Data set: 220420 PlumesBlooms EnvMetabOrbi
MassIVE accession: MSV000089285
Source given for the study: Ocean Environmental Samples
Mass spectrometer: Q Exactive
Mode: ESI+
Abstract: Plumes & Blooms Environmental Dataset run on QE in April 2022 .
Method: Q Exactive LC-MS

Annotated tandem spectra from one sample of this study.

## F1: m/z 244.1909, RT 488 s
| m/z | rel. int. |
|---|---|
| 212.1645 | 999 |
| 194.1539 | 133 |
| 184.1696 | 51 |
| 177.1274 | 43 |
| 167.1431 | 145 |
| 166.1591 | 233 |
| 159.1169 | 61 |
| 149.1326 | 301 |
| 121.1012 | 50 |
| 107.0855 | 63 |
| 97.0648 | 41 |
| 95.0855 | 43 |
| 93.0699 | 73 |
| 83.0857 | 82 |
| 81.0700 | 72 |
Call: Likely formula C13H25NO3 ([M+H]+, ion C13H26NO3+). Class: Fatty Acyls. (p = 1.00).
Assigned peaks: 212.1645 C12H22NO2+ | 194.1539 C12H20NO+ | 184.1696 C11H22NO+ | 177.1274 C12H17O+ | 167.1431 C11H19O+ | 166.1591 C11H20N+ | 159.1169 C12H15+ | 149.1326 C11H17+ | 121.1012 C9H13+ | 107.0855 C8H11+ | 97.0648 C6H9O+ | 95.0855 C7H11+ | 93.0699 C7H9+ | 83.0857 C6H11+ | 81.0700 C6H9+

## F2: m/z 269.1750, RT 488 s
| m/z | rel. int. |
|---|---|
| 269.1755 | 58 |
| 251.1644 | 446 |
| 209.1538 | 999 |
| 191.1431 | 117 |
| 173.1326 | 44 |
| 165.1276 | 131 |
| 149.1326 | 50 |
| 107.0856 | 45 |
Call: Likely formula C15H24O4 ([M+H]+, ion C15H25O4+). (p = 0.93).
Assigned peaks: 269.1755 C15H25O4+ (precursor) | 251.1644 C15H23O3+ | 209.1538 C13H21O2+ | 191.1431 C13H19O+ | 173.1326 C13H17+ | 165.1276 C11H17O+ | 149.1326 C11H17+ | 107.0856 C8H11+

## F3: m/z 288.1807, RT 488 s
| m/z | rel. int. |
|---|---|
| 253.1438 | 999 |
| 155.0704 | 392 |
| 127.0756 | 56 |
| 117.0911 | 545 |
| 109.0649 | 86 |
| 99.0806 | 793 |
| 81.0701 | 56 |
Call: The ion is C14H26NO5+. (p = 1.00).
Assigned peaks: 253.1438 C14H21O4+ | 155.0704 C8H11O3+ | 127.0756 C7H11O2+ | 117.0911 C6H13O2+ | 109.0649 C7H9O+ | 99.0806 C6H11O+ | 81.0701 C6H9+

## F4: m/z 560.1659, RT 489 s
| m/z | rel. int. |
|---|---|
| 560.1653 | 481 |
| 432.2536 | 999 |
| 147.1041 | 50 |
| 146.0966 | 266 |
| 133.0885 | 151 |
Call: Unassigned.

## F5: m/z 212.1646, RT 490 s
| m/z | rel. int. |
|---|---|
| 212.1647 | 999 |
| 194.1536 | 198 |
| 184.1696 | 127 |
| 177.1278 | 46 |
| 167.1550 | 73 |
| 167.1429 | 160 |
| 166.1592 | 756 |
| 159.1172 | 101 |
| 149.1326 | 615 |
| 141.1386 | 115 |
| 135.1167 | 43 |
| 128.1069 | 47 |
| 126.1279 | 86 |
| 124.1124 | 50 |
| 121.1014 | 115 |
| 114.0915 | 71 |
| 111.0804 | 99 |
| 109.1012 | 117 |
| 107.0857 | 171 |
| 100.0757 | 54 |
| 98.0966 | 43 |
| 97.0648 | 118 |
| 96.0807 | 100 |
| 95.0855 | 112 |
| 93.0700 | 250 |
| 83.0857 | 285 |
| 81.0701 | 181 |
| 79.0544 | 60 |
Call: The ion is C12H22NO2+. (p = 1.00).
Assigned peaks: 212.1647 C12H22NO2+ (precursor) | 194.1536 C12H20NO+ | 184.1696 C11H22NO+ | 177.1278 C12H17O+ | 167.1429 C11H19O+ | 166.1592 C11H20N+ | 159.1172 C12H15+ | 149.1326 C11H17+ | 135.1167 C10H15+ | 128.1069 C7H14NO+ | 126.1279 C8H16N+ | 124.1124 C8H14N+ | 121.1014 C9H13+ | 114.0915 C6H12NO+ | 111.0804 C7H11O+ | 109.1012 C8H13+ | 107.0857 C8H11+ | 100.0757 C5H10NO+ | 98.0966 C6H12N+ | 97.0648 C6H9O+ | 96.0807 C6H10N+ | 95.0855 C7H11+ | 93.0700 C7H9+ | 83.0857 C6H11+ | 81.0701 C6H9+ | 79.0544 C6H7+

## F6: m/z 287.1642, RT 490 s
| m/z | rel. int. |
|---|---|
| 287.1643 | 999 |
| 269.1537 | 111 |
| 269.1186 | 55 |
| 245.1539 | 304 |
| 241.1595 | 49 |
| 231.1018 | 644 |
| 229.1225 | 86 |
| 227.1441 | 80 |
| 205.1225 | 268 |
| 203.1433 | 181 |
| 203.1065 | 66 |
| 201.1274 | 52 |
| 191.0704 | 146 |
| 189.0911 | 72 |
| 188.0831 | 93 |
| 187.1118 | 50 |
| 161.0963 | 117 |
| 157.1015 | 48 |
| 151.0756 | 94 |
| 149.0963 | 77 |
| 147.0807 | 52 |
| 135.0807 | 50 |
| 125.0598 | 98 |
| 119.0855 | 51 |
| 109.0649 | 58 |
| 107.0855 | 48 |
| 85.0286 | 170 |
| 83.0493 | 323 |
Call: The ion is C18H23O3+. (p = 0.99).
Assigned peaks: 287.1643 C18H23O3+ (precursor) | 269.1537 C18H21O2+ | 245.1539 C16H21O2+ | 241.1595 C17H21O+ | 231.1018 C14H15O3+ | 229.1225 C15H17O2+ | 227.1441 C16H19O+ | 205.1225 C13H17O2+ | 203.1433 C14H19O+ | 203.1065 C13H15O2+ | 201.1274 C14H17O+ | 191.0704 C11H11O3+ | 189.0911 C12H13O2+ | 188.0831 C12H12O2+• | 187.1118 C13H15O+ | 161.0963 C11H13O+ | 157.1015 C12H13+ | 151.0756 C9H11O2+ | 149.0963 C10H13O+ | 147.0807 C10H11O+ | 135.0807 C9H11O+ | 125.0598 C7H9O2+ | 119.0855 C9H11+ | 109.0649 C7H9O+ | 107.0855 C8H11+ | 85.0286 C4H5O2+ | 83.0493 C5H7O+

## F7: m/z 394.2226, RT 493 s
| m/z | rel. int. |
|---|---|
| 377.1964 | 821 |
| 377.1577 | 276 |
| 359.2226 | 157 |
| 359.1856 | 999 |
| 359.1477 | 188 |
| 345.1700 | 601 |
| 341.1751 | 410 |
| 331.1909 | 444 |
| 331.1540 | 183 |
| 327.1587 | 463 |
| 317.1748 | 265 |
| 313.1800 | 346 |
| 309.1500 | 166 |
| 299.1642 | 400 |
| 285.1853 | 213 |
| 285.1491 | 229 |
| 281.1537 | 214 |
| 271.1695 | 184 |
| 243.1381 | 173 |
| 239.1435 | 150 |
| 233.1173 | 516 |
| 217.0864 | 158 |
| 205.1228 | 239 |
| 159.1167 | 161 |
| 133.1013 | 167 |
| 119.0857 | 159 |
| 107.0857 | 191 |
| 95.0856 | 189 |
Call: Likely formula C21H28O6 ([M+NH4]+, ion C21H32NO6+). (p = 0.96).
Assigned peaks: 377.1964 C21H29O6+ | 359.1856 C21H27O5+ | 345.1700 C20H25O5+ | 341.1751 C21H25O4+ | 331.1909 C20H27O4+ | 331.1540 C19H23O5+ | 327.1587 C20H23O4+ | 317.1748 C19H25O4+ | 313.1800 C20H25O3+ | 299.1642 C19H23O3+ | 285.1853 C19H25O2+ | 285.1491 C18H21O3+ | 281.1537 C19H21O2+ | 271.1695 C18H23O2+ | 243.1381 C16H19O2+ | 233.1173 C14H17O3+ | 217.0864 C13H13O3+ | 205.1228 C13H17O2+ | 159.1167 C12H15+ | 119.0857 C9H11+ | 107.0857 C8H11+ | 95.0856 C7H11+

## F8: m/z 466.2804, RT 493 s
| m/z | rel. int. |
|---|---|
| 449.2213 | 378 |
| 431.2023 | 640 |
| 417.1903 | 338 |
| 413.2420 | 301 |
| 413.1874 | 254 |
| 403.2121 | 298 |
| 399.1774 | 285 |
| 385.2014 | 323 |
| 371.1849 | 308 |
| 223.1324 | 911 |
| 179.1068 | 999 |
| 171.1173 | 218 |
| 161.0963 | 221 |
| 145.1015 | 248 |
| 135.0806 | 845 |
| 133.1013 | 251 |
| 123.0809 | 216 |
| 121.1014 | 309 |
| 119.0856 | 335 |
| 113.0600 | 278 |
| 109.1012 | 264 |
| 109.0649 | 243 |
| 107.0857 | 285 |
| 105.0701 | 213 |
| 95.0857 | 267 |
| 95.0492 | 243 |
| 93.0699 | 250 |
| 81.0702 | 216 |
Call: The ion is C25H40NO7+. (p = 0.96).
Assigned peaks: 413.2420 C21H35NO7+• | 403.2121 C23H31O6+ | 385.2014 C23H29O5+ | 371.1849 C22H27O5+ | 223.1324 C13H19O3+ | 179.1068 C11H15O2+ | 171.1173 C13H15+ | 161.0963 C11H13O+ | 135.0806 C9H11O+ | 123.0809 C8H11O+ | 121.1014 C9H13+ | 119.0856 C9H11+ | 113.0600 C6H9O2+ | 109.1012 C8H13+ | 109.0649 C7H9O+ | 107.0857 C8H11+ | 105.0701 C8H9+ | 95.0857 C7H11+ | 95.0492 C6H7O+ | 93.0699 C7H9+ | 81.0702 C6H9+

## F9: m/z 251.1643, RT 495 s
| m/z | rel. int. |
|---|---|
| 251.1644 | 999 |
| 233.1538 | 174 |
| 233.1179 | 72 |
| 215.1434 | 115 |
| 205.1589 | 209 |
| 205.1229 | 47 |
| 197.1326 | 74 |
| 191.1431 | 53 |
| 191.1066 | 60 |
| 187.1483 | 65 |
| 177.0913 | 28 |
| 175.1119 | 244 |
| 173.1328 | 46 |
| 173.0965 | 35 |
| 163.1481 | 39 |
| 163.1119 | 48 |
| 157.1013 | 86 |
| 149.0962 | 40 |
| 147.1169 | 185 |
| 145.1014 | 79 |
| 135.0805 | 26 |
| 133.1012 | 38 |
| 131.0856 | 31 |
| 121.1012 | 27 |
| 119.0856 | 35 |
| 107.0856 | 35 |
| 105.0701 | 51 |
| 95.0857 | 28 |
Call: Likely formula C15H22O3 ([M+H]+, ion C15H23O3+). (p = 0.92).
Assigned peaks: 251.1644 C15H23O3+ (precursor) | 233.1538 C15H21O2+ | 215.1434 C15H19O+ | 205.1589 C14H21O+ | 205.1229 C13H17O2+ | 197.1326 C15H17+ | 191.1431 C13H19O+ | 191.1066 C12H15O2+ | 187.1483 C14H19+ | 177.0913 C11H13O2+ | 175.1119 C12H15O+ | 173.1328 C13H17+ | 173.0965 C12H13O+ | 163.1481 C12H19+ | 163.1119 C11H15O+ | 157.1013 C12H13+ | 149.0962 C10H13O+ | 147.1169 C11H15+ | 135.0805 C9H11O+ | 131.0856 C10H11+ | 121.1012 C9H13+ | 119.0856 C9H11+ | 107.0856 C8H11+ | 105.0701 C8H9+ | 95.0857 C7H11+

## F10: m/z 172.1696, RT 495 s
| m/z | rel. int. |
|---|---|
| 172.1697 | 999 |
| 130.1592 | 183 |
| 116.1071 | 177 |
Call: Likely formula C10H21NO ([M+H]+, ion C10H22NO+). Class: Carboxylic acids and derivatives. (p = 0.92).
Chance of each structure for C10H21NO [M+H]+: N,N-Dibutylacetamide, CCCCN(CCCC)C(C)=O 0.29 | not listed 0.71
Assigned peaks: 172.1697 C10H22NO+ (precursor) | 130.1592 C8H20N+ | 116.1071 C6H14NO+

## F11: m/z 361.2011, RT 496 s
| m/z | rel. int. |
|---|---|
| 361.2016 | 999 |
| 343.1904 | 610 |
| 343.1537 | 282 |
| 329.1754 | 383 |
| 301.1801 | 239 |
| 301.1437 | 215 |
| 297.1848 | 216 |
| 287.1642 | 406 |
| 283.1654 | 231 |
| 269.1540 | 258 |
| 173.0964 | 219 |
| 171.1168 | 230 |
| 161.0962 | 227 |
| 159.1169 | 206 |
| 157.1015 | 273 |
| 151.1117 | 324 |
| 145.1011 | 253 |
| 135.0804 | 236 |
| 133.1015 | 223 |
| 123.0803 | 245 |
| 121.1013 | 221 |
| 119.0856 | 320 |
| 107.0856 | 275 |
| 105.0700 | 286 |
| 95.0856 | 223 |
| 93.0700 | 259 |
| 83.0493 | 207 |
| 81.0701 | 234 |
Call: The ion is C21H29O5+. (p = 1.00).
Assigned peaks: 361.2016 C21H29O5+ (precursor) | 343.1904 C21H27O4+ | 329.1754 C20H25O4+ | 301.1801 C19H25O3+ | 301.1437 C18H21O4+ | 297.1848 C20H25O2+ | 287.1642 C18H23O3+ | 269.1540 C18H21O2+ | 173.0964 C12H13O+ | 171.1168 C13H15+ | 161.0962 C11H13O+ | 159.1169 C12H15+ | 157.1015 C12H13+ | 151.1117 C10H15O+ | 135.0804 C9H11O+ | 123.0803 C8H11O+ | 121.1013 C9H13+ | 119.0856 C9H11+ | 107.0856 C8H11+ | 105.0700 C8H9+ | 95.0856 C7H11+ | 93.0700 C7H9+ | 83.0493 C5H7O+ | 81.0701 C6H9+

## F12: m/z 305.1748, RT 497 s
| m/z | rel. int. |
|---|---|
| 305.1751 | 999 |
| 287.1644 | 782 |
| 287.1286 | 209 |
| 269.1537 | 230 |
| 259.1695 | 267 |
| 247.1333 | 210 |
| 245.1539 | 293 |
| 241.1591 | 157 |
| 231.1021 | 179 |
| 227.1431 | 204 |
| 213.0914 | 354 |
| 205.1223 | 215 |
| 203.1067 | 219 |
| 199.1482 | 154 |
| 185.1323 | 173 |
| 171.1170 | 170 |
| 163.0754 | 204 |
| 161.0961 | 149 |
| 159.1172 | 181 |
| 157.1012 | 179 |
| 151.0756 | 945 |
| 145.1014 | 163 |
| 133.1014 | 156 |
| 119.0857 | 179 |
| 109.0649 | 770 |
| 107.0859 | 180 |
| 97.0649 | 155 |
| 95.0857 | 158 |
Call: The ion is C18H25O4+. (p = 1.00).
Assigned peaks: 305.1751 C18H25O4+ (precursor) | 287.1644 C18H23O3+ | 269.1537 C18H21O2+ | 259.1695 C17H23O2+ | 247.1333 C15H19O3+ | 245.1539 C16H21O2+ | 241.1591 C17H21O+ | 231.1021 C14H15O3+ | 227.1431 C16H19O+ | 205.1223 C13H17O2+ | 203.1067 C13H15O2+ | 199.1482 C15H19+ | 185.1323 C14H17+ | 171.1170 C13H15+ | 163.0754 C10H11O2+ | 161.0961 C11H13O+ | 159.1172 C12H15+ | 157.1012 C12H13+ | 151.0756 C9H11O2+ | 119.0857 C9H11+ | 109.0649 C7H9O+ | 107.0859 C8H11+ | 97.0649 C6H9O+ | 95.0857 C7H11+
